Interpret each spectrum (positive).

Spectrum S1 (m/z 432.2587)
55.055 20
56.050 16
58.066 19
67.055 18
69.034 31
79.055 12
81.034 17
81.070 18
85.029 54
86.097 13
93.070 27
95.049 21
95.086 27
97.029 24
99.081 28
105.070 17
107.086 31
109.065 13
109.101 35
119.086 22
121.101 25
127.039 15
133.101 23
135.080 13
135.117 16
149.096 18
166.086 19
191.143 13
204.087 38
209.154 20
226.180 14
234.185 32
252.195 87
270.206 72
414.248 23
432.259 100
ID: Ion C21H38NO8+, likely [M+H]+ of C21H37NO8; structure open. Confidence 0.80. Energy setting: 27.5.
Peak formulas, by exact mass: 55.055 C4H7+; 56.050 C3H6N+; 58.066 C3H8N+; 67.055 C5H7+; 69.034 C4H5O+; 79.055 C6H7+; 81.034 C5H5O+; 81.070 C6H9+; 85.029 C4H5O2+; 86.097 C5H12N+; 93.070 C7H9+; 95.049 C6H7O+; 95.086 C7H11+; 97.029 C5H5O2+; 99.081 C6H11O+; 105.070 C8H9+; 107.086 C8H11+; 109.065 C7H9O+; 109.101 C8H13+; 119.086 C9H11+; 121.101 C9H13+; 127.039 C6H7O3+; 133.101 C10H13+; 135.080 C9H11O+; 135.117 C10H15+; 149.096 C10H13O+; 166.086 C9H12NO2+; 191.143 C13H19O+; 204.087 C8H14NO5+; 209.154 C13H21O2+; 226.180 C13H24NO2+; 234.185 C15H24NO+ (loss of C6H14O7); 252.195 C15H26NO2+ (loss of C6H12O6); 270.206 C15H28NO3+ (loss of C6H10O5); 414.248 C21H36NO7+ (loss of H2O); 432.259 precursor

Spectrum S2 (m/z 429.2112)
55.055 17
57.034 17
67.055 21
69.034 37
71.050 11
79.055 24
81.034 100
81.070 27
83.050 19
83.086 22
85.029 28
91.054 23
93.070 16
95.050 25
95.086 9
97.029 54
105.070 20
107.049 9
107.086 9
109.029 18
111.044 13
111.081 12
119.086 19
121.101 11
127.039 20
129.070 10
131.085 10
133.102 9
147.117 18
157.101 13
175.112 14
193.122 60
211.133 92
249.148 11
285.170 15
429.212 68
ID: The ion is C21H33O9+. Confidence 0.99. Energy setting: 27.5.
Peak formulas, by exact mass: 55.055 C4H7+; 57.034 C3H5O+; 67.055 C5H7+; 69.034 C4H5O+; 71.050 C4H7O+; 79.055 C6H7+; 81.034 C5H5O+; 81.070 C6H9+; 83.050 C5H7O+; 83.086 C6H11+; 85.029 C4H5O2+; 91.054 C7H7+; 93.070 C7H9+; 95.050 C6H7O+; 95.086 C7H11+; 97.029 C5H5O2+; 105.070 C8H9+; 107.049 C7H7O+; 107.086 C8H11+; 109.029 C6H5O2+; 111.044 C6H7O2+; 111.081 C7H11O+; 119.086 C9H11+; 121.101 C9H13+; 127.039 C6H7O3+; 129.070 C10H9+; 131.085 C10H11+; 133.102 C10H13+; 147.117 C11H15+; 157.101 C12H13+; 175.112 C12H15O+; 193.122 C12H17O2+; 211.133 C12H19O3+; 249.148 C15H21O3+ (loss of C6H12O6); 285.170 C15H25O5+ (loss of C6H8O4); 429.212 precursor

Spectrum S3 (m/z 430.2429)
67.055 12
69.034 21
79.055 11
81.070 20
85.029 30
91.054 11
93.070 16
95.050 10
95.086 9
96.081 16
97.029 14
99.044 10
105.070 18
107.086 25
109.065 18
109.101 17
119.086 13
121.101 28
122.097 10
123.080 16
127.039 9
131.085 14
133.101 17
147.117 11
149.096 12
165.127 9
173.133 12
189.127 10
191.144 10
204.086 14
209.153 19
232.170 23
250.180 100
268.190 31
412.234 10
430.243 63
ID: The ion is C21H36NO8+. Confidence 0.99. Energy setting: 27.5.
Peak formulas, by exact mass: 67.055 C5H7+; 69.034 C4H5O+; 79.055 C6H7+; 81.070 C6H9+; 85.029 C4H5O2+; 91.054 C7H7+; 93.070 C7H9+; 95.050 C6H7O+; 95.086 C7H11+; 96.081 C6H10N+; 97.029 C5H5O2+; 99.044 C5H7O2+; 105.070 C8H9+; 107.086 C8H11+; 109.065 C7H9O+; 109.101 C8H13+; 119.086 C9H11+; 121.101 C9H13+; 122.097 C8H12N+; 123.080 C8H11O+; 127.039 C6H7O3+; 131.085 C10H11+; 133.101 C10H13+; 147.117 C11H15+; 149.096 C10H13O+; 165.127 C11H17O+; 173.133 C13H17+; 189.127 C13H17O+; 191.144 C13H19O+; 204.086 C8H14NO5+; 209.153 C13H21O2+; 232.170 C15H22NO+ (loss of C6H14O7); 250.180 C15H24NO2+ (loss of C6H12O6); 268.190 C15H26NO3+ (loss of C6H10O5); 412.234 C21H34NO7+ (loss of H2O); 430.243 precursor

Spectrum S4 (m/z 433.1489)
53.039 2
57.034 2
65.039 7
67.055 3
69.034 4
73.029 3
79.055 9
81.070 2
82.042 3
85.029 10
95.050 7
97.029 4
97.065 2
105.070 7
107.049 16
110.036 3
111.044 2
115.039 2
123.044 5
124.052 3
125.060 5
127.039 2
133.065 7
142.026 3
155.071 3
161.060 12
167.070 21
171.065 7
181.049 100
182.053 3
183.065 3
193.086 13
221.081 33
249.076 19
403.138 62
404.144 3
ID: Ion C22H25O9+, likely [M+H]+ of C22H24O9; structure open. Confidence 0.84. Energy setting: 27.5.
Peak formulas, by exact mass: 65.039 C5H5+; 69.034 C4H5O+; 79.055 C6H7+; 85.029 C4H5O2+; 95.050 C6H7O+; 97.029 C5H5O2+; 105.070 C8H9+; 107.049 C7H7O+; 123.044 C7H7O2+; 125.060 C7H9O2+; 133.065 C9H9O+; 161.060 C10H9O2+; 167.070 C9H11O3+; 171.065 C8H11O4+; 181.049 C9H9O4+; 193.086 C11H13O3+; 221.081 C12H13O4+; 249.076 C13H13O5+ (loss of C9H12O4); 403.138 C21H23O8+ (loss of CH2O)
Chance of each structure for C22H24O9 [M+H]+: C=C(C(=O)c1cc(OC)c(O)c(OC)c1)C(CO)C(=O)c1cc(OC)c(O)c(OC)c1 (18%); COc1cc(C2OC(=O)C3C(c4cc(OC)c(O)c(OC)c4)OCC23)cc(OC)c1O (in silico) (9%); none of these (73%)

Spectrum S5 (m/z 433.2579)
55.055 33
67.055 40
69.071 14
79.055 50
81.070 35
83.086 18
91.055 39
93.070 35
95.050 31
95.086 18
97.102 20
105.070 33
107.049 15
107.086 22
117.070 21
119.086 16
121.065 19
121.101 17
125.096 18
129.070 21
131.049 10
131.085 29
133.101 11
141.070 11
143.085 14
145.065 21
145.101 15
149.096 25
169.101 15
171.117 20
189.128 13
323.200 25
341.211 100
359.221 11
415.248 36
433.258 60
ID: The ion is C25H37O6+. Confidence 1.00. Energy setting: 27.5.
Peak formulas, by exact mass: 55.055 C4H7+; 67.055 C5H7+; 69.071 C5H9+; 79.055 C6H7+; 81.070 C6H9+; 83.086 C6H11+; 91.055 C7H7+; 93.070 C7H9+; 95.050 C6H7O+; 95.086 C7H11+; 97.102 C7H13+; 105.070 C8H9+; 107.049 C7H7O+; 107.086 C8H11+; 117.070 C9H9+; 119.086 C9H11+; 121.065 C8H9O+; 121.101 C9H13+; 125.096 C8H13O+; 129.070 C10H9+; 131.049 C9H7O+; 131.085 C10H11+; 133.101 C10H13+; 141.070 C11H9+; 143.085 C11H11+; 145.065 C10H9O+; 145.101 C11H13+; 149.096 C10H13O+; 169.101 C13H13+; 171.117 C13H15+; 189.128 C13H17O+; 323.200 C22H27O2+ (loss of C3H10O4); 341.211 C22H29O3+ (loss of C3H8O3); 415.248 C25H35O5+ (loss of H2O); 433.258 precursor

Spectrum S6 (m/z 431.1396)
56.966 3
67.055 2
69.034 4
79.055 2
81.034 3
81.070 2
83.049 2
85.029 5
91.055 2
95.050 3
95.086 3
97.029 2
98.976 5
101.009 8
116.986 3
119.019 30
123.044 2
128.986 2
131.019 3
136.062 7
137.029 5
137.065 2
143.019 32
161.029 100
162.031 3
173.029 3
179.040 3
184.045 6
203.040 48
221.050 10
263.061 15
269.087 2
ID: No confident match or formula. Energy setting: 27.5.

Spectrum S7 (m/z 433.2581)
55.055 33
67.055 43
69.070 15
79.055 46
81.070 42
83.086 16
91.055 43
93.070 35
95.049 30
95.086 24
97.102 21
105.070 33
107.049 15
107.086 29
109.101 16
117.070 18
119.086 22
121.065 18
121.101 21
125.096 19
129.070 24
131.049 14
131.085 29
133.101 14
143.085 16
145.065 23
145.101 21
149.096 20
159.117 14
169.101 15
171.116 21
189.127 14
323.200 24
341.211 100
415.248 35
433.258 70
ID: The ion is C25H37O6+. Confidence 1.00. Energy setting: 27.5.
Peak formulas, by exact mass: 55.055 C4H7+; 67.055 C5H7+; 69.070 C5H9+; 79.055 C6H7+; 81.070 C6H9+; 83.086 C6H11+; 91.055 C7H7+; 93.070 C7H9+; 95.049 C6H7O+; 95.086 C7H11+; 97.102 C7H13+; 105.070 C8H9+; 107.049 C7H7O+; 107.086 C8H11+; 109.101 C8H13+; 117.070 C9H9+; 119.086 C9H11+; 121.065 C8H9O+; 121.101 C9H13+; 125.096 C8H13O+; 129.070 C10H9+; 131.049 C9H7O+; 131.085 C10H11+; 133.101 C10H13+; 143.085 C11H11+; 145.065 C10H9O+; 145.101 C11H13+; 149.096 C10H13O+; 159.117 C12H15+; 169.101 C13H13+; 171.116 C13H15+; 189.127 C13H17O+; 323.200 C22H27O2+ (loss of C3H10O4); 341.211 C22H29O3+ (loss of C3H8O3); 415.248 C25H35O5+ (loss of H2O); 433.258 precursor

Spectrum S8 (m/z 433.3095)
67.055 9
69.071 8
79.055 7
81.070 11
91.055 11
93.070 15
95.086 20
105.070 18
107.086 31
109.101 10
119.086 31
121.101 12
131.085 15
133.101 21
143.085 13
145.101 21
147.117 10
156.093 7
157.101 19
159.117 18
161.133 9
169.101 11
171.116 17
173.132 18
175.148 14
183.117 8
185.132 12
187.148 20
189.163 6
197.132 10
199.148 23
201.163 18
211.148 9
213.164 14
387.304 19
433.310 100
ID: The ion is C30H41O2+. Confidence 0.99. Energy setting: 27.5.
Peak formulas, by exact mass: 67.055 C5H7+; 69.071 C5H9+; 79.055 C6H7+; 81.070 C6H9+; 91.055 C7H7+; 93.070 C7H9+; 95.086 C7H11+; 105.070 C8H9+; 107.086 C8H11+; 109.101 C8H13+; 119.086 C9H11+; 121.101 C9H13+; 131.085 C10H11+; 133.101 C10H13+; 143.085 C11H11+; 145.101 C11H13+; 147.117 C11H15+; 156.093 C12H12+•; 157.101 C12H13+; 159.117 C12H15+; 161.133 C12H17+; 169.101 C13H13+; 171.116 C13H15+; 173.132 C13H17+; 175.148 C13H19+; 183.117 C14H15+; 185.132 C14H17+; 187.148 C14H19+; 189.163 C14H21+; 197.132 C15H17+; 199.148 C15H19+; 201.163 C15H21+; 211.148 C16H19+; 213.164 C16H21+; 387.304 C29H39+ (loss of CH2O2); 433.310 precursor

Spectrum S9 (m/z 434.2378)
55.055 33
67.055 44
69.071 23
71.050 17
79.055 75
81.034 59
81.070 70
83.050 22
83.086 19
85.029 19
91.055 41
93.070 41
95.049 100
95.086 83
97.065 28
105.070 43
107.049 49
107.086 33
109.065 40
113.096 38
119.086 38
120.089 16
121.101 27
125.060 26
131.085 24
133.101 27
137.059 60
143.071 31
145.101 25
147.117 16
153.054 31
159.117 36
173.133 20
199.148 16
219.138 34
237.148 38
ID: Tentative composition C20H36NO9+. Confidence 0.64. Energy setting: 27.5.
Peak formulas, by exact mass: 55.055 C4H7+; 67.055 C5H7+; 69.071 C5H9+; 71.050 C4H7O+; 79.055 C6H7+; 81.034 C5H5O+; 81.070 C6H9+; 83.050 C5H7O+; 83.086 C6H11+; 85.029 C4H5O2+; 91.055 C7H7+; 93.070 C7H9+; 95.049 C6H7O+; 95.086 C7H11+; 97.065 C6H9O+; 105.070 C8H9+; 107.049 C7H7O+; 107.086 C8H11+; 109.065 C7H9O+; 113.096 C7H13O+; 119.086 C9H11+; 121.101 C9H13+; 125.060 C7H9O2+; 131.085 C10H11+; 133.101 C10H13+; 137.059 C8H9O2+; 143.071 C7H11O3+; 145.101 C11H13+; 147.117 C11H15+; 153.054 C8H9O3+; 159.117 C12H15+; 173.133 C13H17+; 199.148 C15H19+; 219.138 C14H19O2+; 237.148 C14H21O3+ (loss of C6H15NO6)

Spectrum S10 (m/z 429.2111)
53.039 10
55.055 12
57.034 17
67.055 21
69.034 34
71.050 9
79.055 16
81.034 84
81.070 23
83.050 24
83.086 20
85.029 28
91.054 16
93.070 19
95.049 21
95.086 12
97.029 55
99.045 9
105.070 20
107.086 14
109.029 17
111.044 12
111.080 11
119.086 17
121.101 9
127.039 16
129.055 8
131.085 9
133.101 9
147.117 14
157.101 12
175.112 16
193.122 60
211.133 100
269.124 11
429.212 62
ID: The ion is C21H33O9+. Confidence 0.99. Energy setting: 27.5.
Peak formulas, by exact mass: 53.039 C4H5+; 55.055 C4H7+; 57.034 C3H5O+; 67.055 C5H7+; 69.034 C4H5O+; 71.050 C4H7O+; 79.055 C6H7+; 81.034 C5H5O+; 81.070 C6H9+; 83.050 C5H7O+; 83.086 C6H11+; 85.029 C4H5O2+; 91.054 C7H7+; 93.070 C7H9+; 95.049 C6H7O+; 95.086 C7H11+; 97.029 C5H5O2+; 99.045 C5H7O2+; 105.070 C8H9+; 107.086 C8H11+; 109.029 C6H5O2+; 111.044 C6H7O2+; 111.080 C7H11O+; 119.086 C9H11+; 121.101 C9H13+; 127.039 C6H7O3+; 129.055 C6H9O3+; 131.085 C10H11+; 133.101 C10H13+; 147.117 C11H15+; 157.101 C12H13+; 175.112 C12H15O+; 193.122 C12H17O2+; 211.133 C12H19O3+; 269.124 C10H21O8+ (loss of C11H12O); 429.212 precursor

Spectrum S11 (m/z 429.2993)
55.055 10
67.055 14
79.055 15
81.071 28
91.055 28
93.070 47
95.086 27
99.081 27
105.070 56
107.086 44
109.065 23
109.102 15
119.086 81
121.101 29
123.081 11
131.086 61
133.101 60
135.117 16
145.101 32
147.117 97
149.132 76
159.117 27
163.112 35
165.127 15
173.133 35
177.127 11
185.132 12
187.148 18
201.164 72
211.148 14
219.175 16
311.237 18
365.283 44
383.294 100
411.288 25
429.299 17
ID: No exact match. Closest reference: Asiatic Acid, CC1CCC2(C(=O)O)CCC3(C)C(=CCC4C5(C)CC(O)C(O)C(C)(CO)C5CCC43C)C2C1C ([M+H-H2O]+ 471.3469), shifted by -42.0470 (-C3H6). Ion formula C27H41O4+. The link is tentative. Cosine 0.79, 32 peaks. Energy setting: 27.5.
Peak formulas, by exact mass: 55.055 C4H7+; 67.055 C5H7+; 79.055 C6H7+; 81.071 C6H9+; 91.055 C7H7+; 93.070 C7H9+; 95.086 C7H11+; 105.070 C8H9+; 107.086 C8H11+; 109.102 C8H13+; 119.086 C9H11+; 121.101 C9H13+; 131.086 C10H11+; 133.101 C10H13+; 135.117 C10H15+; 145.101 C11H13+; 147.117 C11H15+; 149.132 C11H17+; 159.117 C12H15+; 163.112 C11H15O+; 173.133 C13H17+; 177.127 C12H17O+; 187.148 C14H19+; 201.164 C15H21+; 219.175 C15H23O+; 365.283 C26H37O+ (loss of CH2O2 + H2O); 383.294 C26H39O2+ (loss of CH2O2); 411.288 C27H39O3+ (loss of H2O); 429.299 precursor

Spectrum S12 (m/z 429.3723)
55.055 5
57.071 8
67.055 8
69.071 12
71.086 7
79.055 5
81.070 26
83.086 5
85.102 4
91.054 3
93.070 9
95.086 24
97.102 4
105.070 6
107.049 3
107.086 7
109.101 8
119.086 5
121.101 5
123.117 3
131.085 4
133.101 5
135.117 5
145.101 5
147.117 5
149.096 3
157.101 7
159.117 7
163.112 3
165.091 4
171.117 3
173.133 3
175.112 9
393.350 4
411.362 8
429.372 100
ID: Ion C29H49O2+, likely [M+H]+ of C29H48O2; structure open. Class: Steroids and steroid derivatives. Confidence 0.96. Energy setting: 27.5.
Peak formulas, by exact mass: 55.055 C4H7+; 57.071 C4H9+; 67.055 C5H7+; 69.071 C5H9+; 71.086 C5H11+; 79.055 C6H7+; 81.070 C6H9+; 83.086 C6H11+; 85.102 C6H13+; 91.054 C7H7+; 93.070 C7H9+; 95.086 C7H11+; 97.102 C7H13+; 105.070 C8H9+; 107.049 C7H7O+; 107.086 C8H11+; 109.101 C8H13+; 119.086 C9H11+; 121.101 C9H13+; 123.117 C9H15+; 131.085 C10H11+; 133.101 C10H13+; 135.117 C10H15+; 145.101 C11H13+; 147.117 C11H15+; 149.096 C10H13O+; 157.101 C12H13+; 159.117 C12H15+; 163.112 C11H15O+; 165.091 C10H13O2+; 171.117 C13H15+; 173.133 C13H17+; 175.112 C12H15O+; 411.362 C29H47O+ (loss of H2O); 429.372 precursor
Chance of each structure for C29H48O2 [M+H]+: CCC(CCC(C)C1CCC2C3C(=O)C=C4CC(O)CCC4(C)C3CCC12C)C(C)C (46%); Stigmastane-3,6-dione, CCC(CCC(C)C1CCC2C3CC(=O)C4CC(=O)CCC4(C)C3CCC12C)C(C)C (8%); CCC(CCC(C)C1CCC2C3C(C=O)=C4CC(O)CCC4(C)C3CCC12C)C(C)C (4%); CCC(CCC(C)C1CCC2C3C(=O)C(=O)C4CCCCC4(C)C3CCC12C)C(C)C (3%); none of these (39%)

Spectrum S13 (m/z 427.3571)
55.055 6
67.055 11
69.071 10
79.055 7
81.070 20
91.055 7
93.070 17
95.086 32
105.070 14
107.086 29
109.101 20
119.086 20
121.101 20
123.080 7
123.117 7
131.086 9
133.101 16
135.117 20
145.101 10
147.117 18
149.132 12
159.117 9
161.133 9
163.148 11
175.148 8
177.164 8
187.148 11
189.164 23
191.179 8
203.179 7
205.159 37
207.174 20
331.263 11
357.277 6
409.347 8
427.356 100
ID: Level 3: related to the [M+H-H2O]+ ion of Protopanaxadiol, CC(C)=CCCC(C)(O)C1CCC2(C)C1C(O)CC1C3(C)CCC(O)C(C)(C)C3CCC12C, with -CH4 (-16.0313 Da). That gives C29H47O2+. Treat the relationship as a lead only. Energy setting: 27.5.
Peak formulas, by exact mass: 55.055 C4H7+; 67.055 C5H7+; 69.071 C5H9+; 79.055 C6H7+; 81.070 C6H9+; 91.055 C7H7+; 93.070 C7H9+; 95.086 C7H11+; 105.070 C8H9+; 107.086 C8H11+; 109.101 C8H13+; 119.086 C9H11+; 121.101 C9H13+; 123.080 C8H11O+; 123.117 C9H15+; 131.086 C10H11+; 133.101 C10H13+; 135.117 C10H15+; 145.101 C11H13+; 147.117 C11H15+; 149.132 C11H17+; 159.117 C12H15+; 161.133 C12H17+; 163.148 C12H19+; 175.148 C13H19+; 177.164 C13H21+; 187.148 C14H19+; 189.164 C14H21+; 191.179 C14H23+; 203.179 C15H23+; 205.159 C14H21O+; 207.174 C14H23O+; 427.356 precursor

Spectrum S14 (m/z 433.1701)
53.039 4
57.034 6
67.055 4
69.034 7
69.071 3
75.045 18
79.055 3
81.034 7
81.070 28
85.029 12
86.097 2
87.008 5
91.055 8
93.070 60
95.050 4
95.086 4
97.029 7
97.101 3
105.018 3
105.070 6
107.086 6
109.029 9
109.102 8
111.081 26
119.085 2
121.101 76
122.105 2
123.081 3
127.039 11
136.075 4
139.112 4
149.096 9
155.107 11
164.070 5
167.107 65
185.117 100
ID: Ion C19H29O11+, likely [M+H]+ of C19H28O11; structure open. Confidence 0.95. Energy setting: 27.5.
Peak formulas, by exact mass: 57.034 C3H5O+; 69.034 C4H5O+; 75.045 C3H7O2+; 81.034 C5H5O+; 81.070 C6H9+; 85.029 C4H5O2+; 87.008 C3H3O3+; 91.055 C7H7+; 93.070 C7H9+; 97.029 C5H5O2+; 105.070 C8H9+; 107.086 C8H11+; 109.029 C6H5O2+; 109.102 C8H13+; 111.081 C7H11O+; 121.101 C9H13+; 127.039 C6H7O3+; 149.096 C10H13O+; 155.107 C9H15O2+; 167.107 C10H15O2+; 185.117 C10H17O3+

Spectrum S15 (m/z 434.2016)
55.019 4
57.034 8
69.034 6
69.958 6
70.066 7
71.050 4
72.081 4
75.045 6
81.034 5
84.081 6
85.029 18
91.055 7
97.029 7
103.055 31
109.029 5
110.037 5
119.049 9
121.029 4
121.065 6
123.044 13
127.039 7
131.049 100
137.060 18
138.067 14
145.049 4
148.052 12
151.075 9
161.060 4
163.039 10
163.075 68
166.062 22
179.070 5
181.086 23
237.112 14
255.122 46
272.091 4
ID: Ion C19H32NO10+, likely [M+NH4]+ of C19H28O10; structure open. Confidence 0.98. Energy setting: 27.5.
Peak formulas, by exact mass: 57.034 C3H5O+; 69.034 C4H5O+; 75.045 C3H7O2+; 81.034 C5H5O+; 85.029 C4H5O2+; 91.055 C7H7+; 97.029 C5H5O2+; 103.055 C8H7+; 109.029 C6H5O2+; 119.049 C8H7O+; 121.029 C7H5O2+; 121.065 C8H9O+; 123.044 C7H7O2+; 127.039 C6H7O3+; 131.049 C9H7O+; 137.060 C8H9O2+; 138.067 C8H10O2+•; 148.052 C9H8O2+•; 151.075 C9H11O2+; 161.060 C10H9O2+; 163.039 C9H7O3+; 163.075 C10H11O2+; 166.062 C9H10O3+•; 179.070 C10H11O3+; 181.086 C10H13O3+; 237.112 C13H17O4+ (loss of C6H15NO6); 255.122 C13H19O5+ (loss of C6H13NO5)

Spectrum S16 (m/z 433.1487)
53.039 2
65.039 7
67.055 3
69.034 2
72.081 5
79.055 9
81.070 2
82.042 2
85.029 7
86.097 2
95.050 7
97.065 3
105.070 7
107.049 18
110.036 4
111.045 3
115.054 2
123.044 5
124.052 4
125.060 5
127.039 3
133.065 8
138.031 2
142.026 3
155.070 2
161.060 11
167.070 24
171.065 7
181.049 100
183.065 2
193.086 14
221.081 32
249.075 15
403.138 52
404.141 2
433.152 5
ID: Ion C22H25O9+, likely [M+H]+ of C22H24O9; structure open. Confidence 0.85. Energy setting: 27.5.
Peak formulas, by exact mass: 65.039 C5H5+; 79.055 C6H7+; 85.029 C4H5O2+; 95.050 C6H7O+; 105.070 C8H9+; 107.049 C7H7O+; 123.044 C7H7O2+; 125.060 C7H9O2+; 133.065 C9H9O+; 161.060 C10H9O2+; 167.070 C9H11O3+; 171.065 C8H11O4+; 181.049 C9H9O4+; 193.086 C11H13O3+; 221.081 C12H13O4+; 249.075 C13H13O5+ (loss of C9H12O4); 403.138 C21H23O8+ (loss of CH2O); 433.152 precursor
Chance of each structure for C22H24O9 [M+H]+: C=C(C(=O)c1cc(OC)c(O)c(OC)c1)C(CO)C(=O)c1cc(OC)c(O)c(OC)c1 (18%); COc1cc(C2OC(=O)C3C(c4cc(OC)c(O)c(OC)c4)OCC23)cc(OC)c1O (in silico) (9%); none of these (73%)

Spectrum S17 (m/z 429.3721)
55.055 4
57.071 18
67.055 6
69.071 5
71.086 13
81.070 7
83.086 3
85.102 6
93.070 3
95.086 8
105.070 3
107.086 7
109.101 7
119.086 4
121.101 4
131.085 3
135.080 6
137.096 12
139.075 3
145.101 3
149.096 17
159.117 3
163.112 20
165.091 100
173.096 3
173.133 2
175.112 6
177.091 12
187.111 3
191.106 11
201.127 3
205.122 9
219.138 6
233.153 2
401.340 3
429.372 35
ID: The ion is C29H49O2+. Class: Prenol lipids. Confidence 0.98. Energy setting: 27.5.
Peak formulas, by exact mass: 57.071 C4H9+; 67.055 C5H7+; 69.071 C5H9+; 71.086 C5H11+; 81.070 C6H9+; 85.102 C6H13+; 95.086 C7H11+; 107.086 C8H11+; 109.101 C8H13+; 119.086 C9H11+; 121.101 C9H13+; 135.080 C9H11O+; 137.096 C9H13O+; 149.096 C10H13O+; 163.112 C11H15O+; 165.091 C10H13O2+; 175.112 C12H15O+; 177.091 C11H13O2+; 191.106 C12H15O2+; 205.122 C13H17O2+; 219.138 C14H19O2+; 429.372 precursor
Chance of each structure for C29H48O2 [M+H]+: Cc1c(C)c2c(c(C)c1O)CCC(C)(C=CCC(C)CCCC(C)CCCC(C)C)O2 (26%); none of these (74%)

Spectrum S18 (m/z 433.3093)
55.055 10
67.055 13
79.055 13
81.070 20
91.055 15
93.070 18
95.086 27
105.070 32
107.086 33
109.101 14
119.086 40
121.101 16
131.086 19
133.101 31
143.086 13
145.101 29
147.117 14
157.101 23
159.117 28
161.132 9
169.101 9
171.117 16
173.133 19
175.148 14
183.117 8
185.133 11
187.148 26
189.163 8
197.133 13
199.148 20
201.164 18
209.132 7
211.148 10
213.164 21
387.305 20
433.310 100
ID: The ion is C30H41O2+. Confidence 0.99. Energy setting: 27.5.
Peak formulas, by exact mass: 55.055 C4H7+; 67.055 C5H7+; 79.055 C6H7+; 81.070 C6H9+; 91.055 C7H7+; 93.070 C7H9+; 95.086 C7H11+; 105.070 C8H9+; 107.086 C8H11+; 109.101 C8H13+; 119.086 C9H11+; 121.101 C9H13+; 131.086 C10H11+; 133.101 C10H13+; 143.086 C11H11+; 145.101 C11H13+; 147.117 C11H15+; 157.101 C12H13+; 159.117 C12H15+; 161.132 C12H17+; 169.101 C13H13+; 171.117 C13H15+; 173.133 C13H17+; 175.148 C13H19+; 183.117 C14H15+; 185.133 C14H17+; 187.148 C14H19+; 189.163 C14H21+; 197.133 C15H17+; 199.148 C15H19+; 201.164 C15H21+; 209.132 C16H17+; 211.148 C16H19+; 213.164 C16H21+; 387.305 C29H39+ (loss of CH2O2); 433.310 precursor

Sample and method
Study organism: Catalpa ovata
Mass spectrometer: Q Exactive
Title: Reference metabolome of Catalpa ovata, several tissues, redundant spectra removed
